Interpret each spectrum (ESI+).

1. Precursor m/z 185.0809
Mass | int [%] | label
79.054 | 14 | C6H7+
81.034 | 31 | C5H5O+
83.049 | 32 | C5H7O+
84.960 | 32 | 
93.070 | 33 | C7H9+ (loss of C2H4O4)
95.049 | 37 | C6H7O+ (loss of C3H6O3)
97.065 | 44 | C6H9O+ (loss of C3H4O3)
107.086 | 21 | C8H11+ (loss of CH2O4)
111.044 | 25 | C6H7O2+ (loss of C3H6O2)
111.081 | 19 | C7H11O+ (loss of C2H2O3)
115.087 | 25 | 
121.065 | 53 | C8H9O+ (loss of CH2O2 + H2O)
123.080 | 29 | C8H11O+ (loss of CH2O3)
125.023 | 29 | C6H5O3+ (loss of C3H8O)
125.060 | 53 | C7H9O2+ (loss of C2H4O2)
127.039 | 19 | C6H7O3+ (loss of C3H6O)
139.039 | 26 | C7H7O3+ (loss of C2H6O)
139.075 | 100 | C8H11O2+ (loss of CH2O2)
140.071 | 14 | 
149.060 | 22 | C9H9O2+ (loss of 2 H2O)
167.070 | 51 | C9H11O3+ (loss of H2O)
185.081 | 23 | precursor
Annotation: Likely formula C9H12O4 ([M+H]+, ion C9H13O4+). Retention 118 s.

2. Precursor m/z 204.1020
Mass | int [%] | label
79.056 | 2 | 
81.071 | 3 | 
87.045 | 2 | 
96.081 | 2 | C6H10N+
97.065 | 2 | C6H9O+
109.065 | 4 | C7H9O+ (loss of C5H5NO)
114.091 | 12 | 
118.065 | 5 | C8H8N+ (loss of C4H6O2)
123.081 | 3 | C8H11O+ (loss of C4H3NO)
127.075 | 2 | C7H11O2+ (loss of C5H3N)
130.065 | 3 | C9H8N+ (loss of C3H6O2)
141.091 | 5 | 
144.081 | 10 | C10H10N+ (loss of C2H4O2)
151.076 | 4 | C9H11O2+ (loss of C3H3N)
158.097 | 2 | 
169.049 | 2 | 
169.086 | 10 | 
172.076 | 45 | C11H10NO+ (loss of CH4O)
186.056 | 2 | 
186.091 | 17 | C12H12NO+ (loss of H2O)
187.097 | 3 | 
204.101 | 100 | precursor
Annotation: Composition C12H14NO2+; not identified further. Retention 118 s.

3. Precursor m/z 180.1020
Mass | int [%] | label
81.070 | 2 | C6H9+ (loss of C4H5NO2)
97.991 | 3 | 
106.065 | 2 | C7H8N+ (loss of C3H6O2)
107.073 | 3 | 
116.002 | 3 | 
117.070 | 3 | C9H9+ (loss of CH5NO2)
119.086 | 4 | C9H11+ (loss of CH3NO2)
120.081 | 60 | C8H10N+ (loss of C2H4O2)
121.089 | 2 | 
122.060 | 3 | C7H8NO+ (loss of C3H6O)
122.096 | 23 | C8H12N+ (loss of C2H2O2)
134.060 | 4 | C8H8NO+ (loss of C2H6O)
134.096 | 3 | C9H12N+ (loss of CH2O2)
136.112 | 2 | C9H14N+ (loss of CO2)
138.091 | 9 | C8H12NO+ (loss of C2H2O)
148.076 | 3 | C9H10NO+ (loss of CH4O)
148.112 | 17 | 
152.107 | 2 | C9H14NO+ (loss of CO)
162.055 | 3 | 
162.091 | 4 | C10H12NO+ (loss of H2O)
162.128 | 10 | 
180.102 | 100 | precursor
Annotation: Likely formula C10H13NO2 ([M+H]+, ion C10H14NO2+). Retention 119 s.
Possible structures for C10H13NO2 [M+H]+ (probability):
N-(2,6-Dimethylphenyl)-2-hydroxyacetamide, Cc1cccc(C)c1NC(=O)CO: 16%
none of these: 84%

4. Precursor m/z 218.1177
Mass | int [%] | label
85.028 | 2 | C4H5O2+
95.049 | 3 | C6H7O+
96.044 | 21 | C5H6NO+
99.044 | 3 | C5H7O2+
119.085 | 2 | C9H11+ (loss of C4H5NO2)
123.044 | 17 | C7H7O2+ (loss of C6H9N)
127.075 | 2 | C7H11O2+ (loss of C6H5N)
130.065 | 11 | C9H8N+ (loss of C4H8O2)
137.060 | 2 | C8H9O2+ (loss of C5H7N)
137.120 | 5 | 
141.055 | 2 | 
144.081 | 2 | C10H10N+ (loss of C3H6O2)
154.086 | 3 | C8H12NO2+ (loss of C5H4)
155.070 | 6 | 
165.091 | 2 | C10H13O2+ (loss of C3H3N)
183.065 | 7 | 
183.101 | 3 | 
186.091 | 40 | C12H12NO+ (loss of CH4O)
200.070 | 2 | 
200.107 | 3 | C13H14NO+ (loss of H2O)
201.076 | 6 | 
218.117 | 100 | precursor
Annotation: Composition C13H16NO2+; not identified further. Retention 120 s.

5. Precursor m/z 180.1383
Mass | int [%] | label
81.070 | 1 | 
85.065 | 1 | 
97.991 | 1 | 
106.065 | 1 | 
107.073 | 1 | 
107.085 | 1 | 
116.002 | 1 | 
117.070 | 1 | C9H9+ (loss of C2H9NO)
119.086 | 1 | C9H11+ (loss of C2H7NO)
120.081 | 27 | C8H10N+ (loss of C3H8O)
121.089 | 1 | 
122.096 | 8 | C8H12N+ (loss of C3H6O)
136.112 | 1 | 
138.091 | 3 | C8H12NO+ (loss of C3H6)
148.112 | 6 | C10H14N+ (loss of CH4O)
149.096 | 1 | 
152.107 | 1 | 
162.054 | 1 | 
162.091 | 1 | 
162.128 | 3 | C11H16N+ (loss of H2O)
180.138 | 100 | precursor
Annotation: Composition C11H18NO+; not identified further. Retention 122 s.

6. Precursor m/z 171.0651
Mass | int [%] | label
79.054 | 26 | C6H7+ (loss of C2H4O4)
81.070 | 10 | C6H9+ (loss of C2H2O4)
83.049 | 27 | C5H7O+ (loss of C3H4O3)
93.070 | 10 | C7H9+ (loss of CH2O4)
95.049 | 14 | C6H7O+ (loss of C2H4O3)
97.065 | 35 | C6H9O+ (loss of C2H2O3)
107.049 | 20 | C7H7O+ (loss of CH2O2 + H2O)
107.086 | 6 | 
109.065 | 13 | C7H9O+ (loss of CH2O3)
111.044 | 58 | C6H7O2+ (loss of C2H4O2)
111.080 | 22 | 
115.039 | 12 | C5H7O3+ (loss of C3H4O)
125.060 | 69 | C7H9O2+ (loss of CH2O2)
129.055 | 7 | C6H9O3+ (loss of C2H2O)
135.044 | 33 | C8H7O2+ (loss of 2 H2O)
139.039 | 10 | C7H7O3+ (loss of CH4O)
143.070 | 20 | C7H11O3+ (loss of CO)
148.018 | 6 | 
153.055 | 100 | C8H9O3+ (loss of H2O)
153.091 | 10 | 
157.049 | 6 | C7H9O4+ (loss of CH2)
171.065 | 29 | precursor
Annotation: Composition C8H11O4+; not identified further. Retention 124 s.

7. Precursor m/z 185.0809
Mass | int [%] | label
79.054 | 18 | C6H7+
81.034 | 19 | C5H5O+
83.049 | 32 | C5H7O+
84.960 | 30 | 
85.029 | 16 | C4H5O2+
93.070 | 46 | C7H9+ (loss of C2H4O4)
95.049 | 34 | C6H7O+ (loss of C3H6O3)
97.028 | 17 | C5H5O2+ (loss of C4H8O2)
97.065 | 54 | C6H9O+ (loss of C3H4O3)
98.060 | 19 | 
111.044 | 38 | C6H7O2+ (loss of C3H6O2)
111.080 | 23 | C7H11O+ (loss of C2H2O3)
115.087 | 39 | 
121.065 | 68 | C8H9O+ (loss of CH2O2 + H2O)
123.080 | 20 | C8H11O+ (loss of CH2O3)
125.023 | 42 | C6H5O3+ (loss of C3H8O)
125.060 | 68 | C7H9O2+ (loss of C2H4O2)
139.039 | 38 | C7H7O3+ (loss of C2H6O)
139.075 | 100 | C8H11O2+ (loss of CH2O2)
149.060 | 28 | C9H9O2+ (loss of 2 H2O)
167.070 | 68 | C9H11O3+ (loss of H2O)
185.081 | 28 | precursor
Annotation: Likely formula C9H12O4 ([M+H]+, ion C9H13O4+). Retention 124 s.

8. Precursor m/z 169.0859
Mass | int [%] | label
81.070 | 48 | C6H9+ (loss of C3H4O3)
85.029 | 19 | C4H5O2+ (loss of C5H8O)
95.049 | 66 | C6H7O+ (loss of C3H6O2)
95.086 | 50 | C7H11+ (loss of C2H2O3)
97.065 | 19 | C6H9O+ (loss of C3H4O2)
99.044 | 20 | C5H7O2+ (loss of C4H6O)
105.070 | 32 | C8H9+ (loss of CH2O2 + H2O)
107.086 | 30 | C8H11+ (loss of CH2O3)
109.028 | 18 | C6H5O2+ (loss of C3H8O)
109.065 | 100 | C7H9O+ (loss of C2H4O2)
111.044 | 40 | C6H7O2+ (loss of C3H6O)
123.044 | 51 | C7H7O2+ (loss of C2H6O)
123.080 | 73 | C8H11O+ (loss of CH2O2)
127.039 | 21 | C6H7O3+ (loss of C3H6)
127.075 | 19 | C7H11O2+ (loss of C2H2O)
133.065 | 21 | C9H9O+ (loss of 2 H2O)
141.055 | 29 | C7H9O3+ (loss of C2H4)
141.091 | 44 | C8H13O2+ (loss of CO)
151.039 | 25 | 
151.076 | 90 | C9H11O2+ (loss of H2O)
151.123 | 20 | 
169.086 | 59 | precursor
Annotation: Composition C9H13O3+; not identified further. Retention 124 s.

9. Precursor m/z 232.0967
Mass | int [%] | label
85.029 | 50 | C4H5O2+
96.044 | 80 | C5H6NO+
109.065 | 2 | 
110.060 | 17 | C6H8NO+
111.044 | 2 | 
123.044 | 12 | C7H7O2+
137.060 | 100 | C8H9O2+ (loss of C5H5NO)
151.075 | 5 | C9H11O2+ (loss of C4H3NO)
160.076 | 2 | 
173.081 | 10 | 
179.070 | 4 | C10H11O3+ (loss of C3H3N)
186.091 | 3 | 
197.081 | 11 | 
214.084 | 2 | 
215.092 | 3 | 
232.095 | 17 | precursor
Annotation: Composition C13H14NO3+; not identified further. Retention 125 s.

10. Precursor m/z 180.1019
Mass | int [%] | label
81.070 | 2 | 
97.991 | 2 | 
106.065 | 2 | 
107.073 | 2 | 
117.070 | 3 | 
119.085 | 3 | 
120.081 | 86 | C8H10N+ (loss of C2H4O2)
121.089 | 3 | 
122.096 | 20 | C8H12N+ (loss of C2H2O2)
136.112 | 2 | 
138.091 | 9 | C8H12NO+ (loss of C2H2O)
148.112 | 15 | 
162.055 | 2 | 
162.128 | 6 | 
180.102 | 100 | precursor
Annotation: Composition C10H14NO2+; not identified further. Retention 125 s.

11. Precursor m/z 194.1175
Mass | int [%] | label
81.070 | 2 | C6H9+
95.086 | 2 | C7H11+ (loss of C4H5NO2)
101.060 | 3 | C5H9O2+ (loss of C6H7N)
107.049 | 1 | C7H7O+ (loss of C4H9NO)
107.070 | 1 | 
121.089 | 1 | 
132.045 | 1 | C8H6NO+ (loss of C3H10O)
134.096 | 5 | C9H12N+ (loss of C2H4O2)
135.044 | 11 | C8H7O2+ (loss of C3H9N)
135.080 | 4 | C9H11O+ (loss of C2H5NO)
148.039 | 2 | 
148.076 | 2 | C9H10NO+ (loss of C2H6O)
148.112 | 10 | C10H14N+ (loss of CH2O2)
152.107 | 1 | C9H14NO+ (loss of C2H2O)
162.055 | 1 | 
162.091 | 2 | C10H12NO+ (loss of CH4O)
166.022 | 1 | 
166.098 | 3 | 
176.034 | 4 | 
176.071 | 4 | 
176.107 | 27 | C11H14NO+ (loss of H2O)
194.117 | 100 | precursor
Annotation: Composition C11H16NO2+; not identified further. Retention 128 s.

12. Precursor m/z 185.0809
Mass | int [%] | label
79.054 | 24 | C6H7+
83.049 | 31 | C5H7O+
84.960 | 34 | 
93.070 | 53 | C7H9+ (loss of C2H4O4)
95.049 | 31 | C6H7O+ (loss of C3H6O3)
95.086 | 18 | C7H11+ (loss of C2H2O4)
97.065 | 58 | C6H9O+ (loss of C3H4O3)
98.060 | 24 | 
111.044 | 37 | C6H7O2+ (loss of C3H6O2)
111.081 | 29 | C7H11O+ (loss of C2H2O3)
115.087 | 39 | 
121.065 | 75 | C8H9O+ (loss of CH2O2 + H2O)
123.080 | 19 | C8H11O+ (loss of CH2O3)
125.023 | 21 | C6H5O3+ (loss of C3H8O)
125.060 | 98 | C7H9O2+ (loss of C2H4O2)
126.091 | 22 | 
139.039 | 19 | C7H7O3+ (loss of C2H6O)
139.075 | 100 | C8H11O2+ (loss of CH2O2)
149.060 | 38 | C9H9O2+ (loss of 2 H2O)
167.070 | 81 | C9H11O3+ (loss of H2O)
167.118 | 21 | 
185.082 | 31 | precursor
Annotation: Likely formula C9H12O4 ([M+H]+, ion C9H13O4+). Retention 130 s.

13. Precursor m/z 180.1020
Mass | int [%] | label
106.065 | 2 | 
120.081 | 88 | C8H10N+ (loss of C2H4O2)
121.089 | 3 | 
122.096 | 8 | C8H12N+ (loss of C2H2O2)
138.091 | 10 | C8H12NO+ (loss of C2H2O)
148.112 | 6 | 
162.055 | 3 | 
162.128 | 7 | 
180.102 | 100 | precursor
Annotation: Composition C10H14NO2+; not identified further. Retention 131 s.

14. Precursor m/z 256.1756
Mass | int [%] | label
89.060 | 100 | C4H9O2+ (*CCOCCO)
107.070 | 3 | 
133.086 | 67 | C6H13O3+ (*CCOCCOCCO)
151.097 | 6 | C6H15O4+ (*OCCOCCOCCO)
177.112 | 10 | C8H17O4+ (*CCOCCOCCOCCO)
195.123 | 4 | C8H19O5+ (*OCCOCCOCCOCCO)
239.149 | 68 | C10H23O6+ (loss of NH3)
Annotation: [M+NH4]+ of C10H22O6: pentaethylene glycol, OCCOCCOCCOCCOCCO. Retention 132 s.
Possible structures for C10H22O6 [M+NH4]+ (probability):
pentaethylene glycol, OCCOCCOCCOCCOCCO: 91%
none of these: 9%

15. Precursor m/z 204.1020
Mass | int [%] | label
81.070 | 3 | C6H9+
95.086 | 1 | C7H11+
97.065 | 1 | C6H9O+
99.081 | 1 | C6H11O+
109.065 | 3 | C7H9O+ (loss of C5H5NO)
118.065 | 15 | C8H8N+ (loss of C4H6O2)
123.081 | 2 | C8H11O+ (loss of C4H3NO)
127.076 | 2 | C7H11O2+ (loss of C5H3N)
141.091 | 6 | 
144.081 | 12 | C10H10N+ (loss of C2H4O2)
151.076 | 7 | C9H11O2+ (loss of C3H3N)
158.060 | 3 | C10H8NO+ (loss of C2H6O)
158.096 | 2 | C11H12N+ (loss of CH2O2)
162.054 | 1 | C9H8NO2+ (loss of C3H6)
168.102 | 2 | 
169.086 | 10 | 
172.076 | 7 | C11H10NO+ (loss of CH4O)
186.055 | 10 | 
186.091 | 12 | C12H12NO+ (loss of H2O)
186.111 | 1 | 
187.097 | 3 | 
204.101 | 100 | precursor
Annotation: Composition C12H14NO2+; not identified further. Retention 133 s.

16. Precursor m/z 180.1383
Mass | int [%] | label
106.065 | 3 | 
120.081 | 100 | C8H10N+ (loss of C3H8O)
121.089 | 3 | 
122.096 | 6 | C8H12N+ (loss of C3H6O)
138.091 | 11 | C8H12NO+ (loss of C3H6)
148.112 | 4 | C10H14N+ (loss of CH4O)
162.055 | 4 | 
162.128 | 8 | C11H16N+ (loss of H2O)
180.138 | 95 | precursor
Annotation: Composition C11H18NO+; not identified further. Retention 134 s.

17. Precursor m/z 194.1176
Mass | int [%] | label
89.060 | 1 | 
101.060 | 4 | C5H9O2+ (loss of C6H7N)
107.070 | 2 | 
115.075 | 1 | 
120.081 | 1 | 
134.096 | 4 | C9H12N+ (loss of C2H4O2)
135.044 | 10 | C8H7O2+ (loss of C3H9N)
135.081 | 5 | C9H11O+ (loss of C2H5NO)
136.076 | 1 | C8H10NO+ (loss of C3H6O)
136.112 | 1 | 
148.039 | 2 | 
148.076 | 2 | C9H10NO+ (loss of C2H6O)
148.112 | 9 | C10H14N+ (loss of CH2O2)
152.107 | 2 | C9H14NO+ (loss of C2H2O)
159.102 | 1 | 
162.055 | 1 | 
162.091 | 4 | C10H12NO+ (loss of CH4O)
166.098 | 3 | 
176.034 | 2 | 
176.070 | 3 | 
176.107 | 26 | C11H14NO+ (loss of H2O)
194.117 | 100 | precursor
Annotation: Composition C11H16NO2+; not identified further. Retention 135 s.

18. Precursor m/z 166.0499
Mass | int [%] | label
79.054 | 22 | C6H7+ (loss of C2HNO3)
91.054 | 2 | 
95.049 | 3 | 
104.079 | 4 | 
105.034 | 17 | C7H5O+ (loss of CH3NO2)
107.049 | 4 | C7H7O+ (loss of CHNO2)
108.081 | 2 | 
117.070 | 3 | 
123.044 | 29 | C7H7O2+ (loss of HNCO)
124.076 | 17 | 
133.089 | 3 | 
134.096 | 15 | 
138.091 | 4 | 
148.039 | 3 | 
148.076 | 3 | 
148.112 | 51 | 
149.023 | 84 | C8H5O3+ (loss of NH3)
166.050 | 100 | precursor
Annotation: Composition C8H8NO3+; not identified further. Retention 136 s.

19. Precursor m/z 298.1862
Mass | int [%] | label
87.044 | 29 | C4H7O2+
89.060 | 46 | C4H9O2+
96.044 | 11 | 
102.128 | 10 | 
103.039 | 81 | C4H7O3+
106.086 | 9 | 
121.086 | 27 | 
130.065 | 13 | 
131.070 | 31 | C6H11O3+
132.102 | 28 | 
133.086 | 46 | C6H13O3+
137.060 | 10 | C8H9O2+
147.065 | 12 | C6H11O4+
151.097 | 10 | C6H15O4+
193.050 | 10 | 
207.123 | 46 | C9H19O5+ (loss of C3H9NO2)
229.039 | 11 | 
235.118 | 40 | C10H19O6+ (loss of C2H9NO)
240.160 | 9 | 
253.129 | 100 | C10H21O7+ (loss of C2H7N)
280.082 | 11 | 
280.156 | 13 | 
Annotation: Composition C12H28NO7+; not identified further. Retention 136 s.

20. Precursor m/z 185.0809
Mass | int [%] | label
79.054 | 20 | C6H7+
81.070 | 11 | C6H9+
83.049 | 28 | C5H7O+
84.960 | 27 | 
85.029 | 12 | C4H5O2+
93.070 | 48 | C7H9+ (loss of C2H4O4)
95.049 | 32 | C6H7O+ (loss of C3H6O3)
95.086 | 19 | C7H11+ (loss of C2H2O4)
97.065 | 54 | C6H9O+ (loss of C3H4O3)
99.044 | 12 | C5H7O2+ (loss of C4H6O2)
107.049 | 13 | C7H7O+ (loss of C2H6O3)
109.065 | 13 | C7H9O+ (loss of C2H4O3)
111.044 | 33 | C6H7O2+ (loss of C3H6O2)
111.080 | 31 | C7H11O+ (loss of C2H2O3)
121.065 | 67 | C8H9O+ (loss of CH2O2 + H2O)
123.080 | 17 | C8H11O+ (loss of CH2O3)
125.060 | 73 | C7H9O2+ (loss of C2H4O2)
139.075 | 100 | C8H11O2+ (loss of CH2O2)
149.060 | 35 | C9H9O2+ (loss of 2 H2O)
149.096 | 13 | 
167.070 | 78 | C9H11O3+ (loss of H2O)
185.082 | 27 | precursor
Annotation: Likely formula C9H12O4 ([M+H]+, ion C9H13O4+). Retention 137 s.

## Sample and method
Source given for the study: environmental samples
MS platform: Q Exactive
Study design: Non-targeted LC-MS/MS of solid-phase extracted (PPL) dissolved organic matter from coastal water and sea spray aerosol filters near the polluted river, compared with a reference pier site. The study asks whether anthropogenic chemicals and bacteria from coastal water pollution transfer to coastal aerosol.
Material: aerosol filter extract
Title: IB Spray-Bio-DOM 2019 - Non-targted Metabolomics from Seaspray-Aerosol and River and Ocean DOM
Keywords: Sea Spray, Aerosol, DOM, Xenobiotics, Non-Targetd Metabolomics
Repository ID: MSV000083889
